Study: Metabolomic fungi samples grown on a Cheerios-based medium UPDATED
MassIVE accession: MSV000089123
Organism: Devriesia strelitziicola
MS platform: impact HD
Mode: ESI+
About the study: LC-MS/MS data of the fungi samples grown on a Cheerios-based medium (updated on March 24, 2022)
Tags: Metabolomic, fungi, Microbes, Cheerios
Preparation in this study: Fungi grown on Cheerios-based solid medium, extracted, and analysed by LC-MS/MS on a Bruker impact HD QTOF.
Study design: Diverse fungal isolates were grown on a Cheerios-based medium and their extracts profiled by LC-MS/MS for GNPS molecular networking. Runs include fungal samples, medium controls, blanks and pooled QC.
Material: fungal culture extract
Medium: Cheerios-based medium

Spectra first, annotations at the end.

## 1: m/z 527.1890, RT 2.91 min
dominant, above 30% of base peak: 275.0891 [C13H16NaO5+]
intermediate, 5-30%: 276.0931 277.1063 [C15H17O5+] 279.1196 [C13H20NaO5+] 293.1005
minor, below 5%: 155.0677 209.0775 211.0956 255.1171 265.1052 269.1348 271.1095 278.1020 280.1268 283.1190 284.1232 316.1163 525.2919
## 2: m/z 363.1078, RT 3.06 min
dominant, above 30% of base peak: 269.0445 [C15H9O5+ loss of C3H10O3] 327.0869 [C18H15O6+ loss of 2 H2O] 345.0973 [C18H17O7+ loss of H2O]
intermediate, 5-30%: 257.0448 [C14H9O5+] 270.0497 271.0601 [C15H11O5+ loss of C3H8O3] 281.0450 [C16H9O5+ loss of C2H10O3] 283.0587 284.0678 [C16H12O5+•] 285.0744 299.0919 [C17H15O5+ loss of CH2O2 + H2O] 301.0707 [C16H13O6+ loss of C2H6O2] 312.0631 328.0906 346.0999 363.1077 [C18H19O8+ (precursor)]
minor, below 5%: 228.0398 241.0495 [C14H9O4+] 244.0381 272.0638 282.0501 295.0612 297.0390 297.0722 299.0580 300.0939 315.0859 347.1031
## 3: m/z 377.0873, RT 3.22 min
dominant, above 30% of base peak: 285.0394 [C15H9O6+ loss of C3H8O3] 297.0409 311.0545 [C17H11O6+ loss of CH6O3] 323.0555 [C18H11O6+ loss of 3 H2O]
intermediate, 5-30%: 253.0492 [C15H9O4+] 255.0271 281.0446 [C16H9O5+ loss of C2H8O4] 286.0433 295.0614 298.0448 299.0563 305.0440 312.0604 313.0695 [C17H13O6+ loss of CH2O2 + H2O] 314.0775 324.0608 341.0666 [C18H13O7+ loss of 2 H2O] 342.0734
minor, below 5%: 225.0541 229.0509 241.0475 254.0509 257.0394 271.0609 282.0479 299.0201 306.0473 359.0755 [C18H15O8+ loss of H2O]
## 4: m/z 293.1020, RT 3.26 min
dominant, above 30% of base peak: 218.0576 [C12H10O4+•] 233.0816 [C13H13O4+ loss of C2H4O2]
intermediate, 5-30%: 123.0406 190.0610 217.0483 219.0586 234.0844 237.1086 251.0920 [C13H15O5+ loss of C2H2O]
minor, below 5%: 97.0668 121.0282 134.0351 162.0667 179.0644 189.0544 207.1395
## 5: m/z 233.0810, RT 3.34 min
dominant, above 30% of base peak: 217.0500 [C12H9O4+ loss of CH4] 218.0572 [C12H10O4+•] 233.0811 [C13H13O4+ (precursor)]
intermediate, 5-30%: 189.0540 [C11H9O3+ loss of C2H4O] 190.0615 [C11H10O3+•] 219.0621
minor, below 5%: 148.0508 161.0594 [C10H9O2+ loss of C3H4O2] 175.0396 176.0470
## 6: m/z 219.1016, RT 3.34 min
dominant, above 30% of base peak: 191.1064 [C12H15O2+ loss of CO] 219.1016 [C13H15O3+ (precursor)]
intermediate, 5-30%: 91.0538 [C7H7+] 105.0717 115.0546 [C9H7+] 121.0655 [C8H9O+ loss of C5H6O2] 128.0614 [C10H8+•] 131.0849 [C10H11+ loss of C3H4O3] 133.0659 147.0446 [C9H7O2+ loss of C4H8O] 149.0598 [C9H9O2+ loss of C4H6O] 150.0675 [C9H10O2+•] 151.0745 [C9H11O2+ loss of C4H4O] 159.0793 161.0599 [C10H9O2+ loss of C3H6O] 163.0746 [C10H11O2+ loss of C3H4O] 165.0545 [C9H9O3+ loss of C4H6] 175.0764 176.0451 176.0826 [C11H12O2+•] 177.0546 [C10H9O3+ loss of C3H6] 179.0697 [C10H11O3+ loss of C3H4] 187.0764 188.0828 [C12H12O2+•] 189.0543 [C11H9O3+ loss of C2H6] 190.0621 [C11H10O3+•] 191.0712 [C11H11O3+ loss of C2H4] 204.0773 [C12H12O3+•]
## 7: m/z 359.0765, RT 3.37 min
dominant, above 30% of base peak: 219.1013 237.1123 257.0446 [C14H9O5+] 270.0515 [C15H10O5+•] 271.0599 [C15H11O5+ loss of C3H4O3] 283.0598 [C16H11O5+ loss of C2H4O3] 285.0389 [C15H9O6+ loss of C3H6O2] 285.0757 [C16H13O5+ loss of C2H2O3] 300.0620 [C16H12O6+•] 301.0711 [C16H13O6+ loss of C2H2O2] 313.0706 [C17H13O6+ loss of CH2O2] 341.0648 [C18H13O7+ loss of H2O] 359.0773 [C18H15O8+ (precursor)]
intermediate, 5-30%: 149.0599 [C9H9O2+] 220.1053 238.1151 258.0491 269.0438 [C15H9O5+ loss of C3H6O3] 272.0653 284.0659 286.0470 [C15H10O6+•] 286.0788 297.0377 298.0471 [C16H10O6+•] 299.0517 302.0746 314.0753 331.0796
## 8: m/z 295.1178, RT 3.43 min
dominant, above 30% of base peak: 193.0495 [C10H9O4+] 235.0965 [C13H15O4+ loss of C2H4O2]
intermediate, 5-30%: 178.0259 [C9H6O4+•] 179.0326 205.0494 [C11H9O4+ loss of C4H10O2] 220.0730 [C12H12O4+•] 236.0999 253.1077 [C13H17O5+ loss of C2H2O]
minor, below 5%: 150.0308 191.0700 194.0525 221.0761

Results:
1 (527.1890): Composition C26H32NaO10+; not identified further.
2 (363.1078): Likely formula C18H18O8 ([M+H]+, ion C18H19O8+). Likely class: Benzopyrans. (p = 0.98).
Chance of each structure for C18H18O8 [M+H]+: Secosterigmatocystin, COc1cc(O)c(C(CO)C(O)CO)c2oc3cccc(O)c3c(=O)c12, p=0.30 | something else, p=0.70
3 (377.0873): Likely formula C18H16O9 ([M+H]+, ion C18H17O9+).
4 (293.1020): Composition C15H17O6+; not identified further. (p = 0.97).
Chance of each structure for C15H16O6 [M+H]+: Phomarcticone B, COc1cc(O)c(CCOC(C)=O)c2oc(C)cc(=O)c12, p=0.13 | CCC1=C(OC)C(=O)c2cc(OC)c(OC)c(O)c2C1=O, p=0.05 | something else, p=0.82
5 (233.0810): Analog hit: Eugenitin | COc1cc2oc(C)cc(=O)c2c(O)c1C | [M+H]+ | delta +12.0000 | +C. That gives C13H12O4 ([M+H]+). The scaffold is a hypothesis.
6 (219.1016): Composition C13H15O3+; not identified further. Possibly an in-source product of 7.
7 (359.0765): Likely formula C18H14O8 ([M+H]+, ion C18H15O8+). (p = 0.91)
8 (295.1178): Likely formula C15H18O6 ([M+H]+, ion C15H19O6+). (p = 0.95).
Chance of each structure for C15H18O6 [M+H]+: COc1cc(O)c(CCOC(C)=O)c2c1C(=O)CC(C)O2, p=0.45 | COc1cc2c(c(O)c1CCOC(C)=O)C(=O)CC(C)O2, p=0.07 | COc1cc(OC(C)=O)c(CCO)c2c1C(=O)CC(C)O2, p=0.04 | Pyrenochaetic acid F, COc1cc(C(=O)O)cc(C)c1C(=O)CCCOC(C)=O, p=0.04 | something else, p=0.40
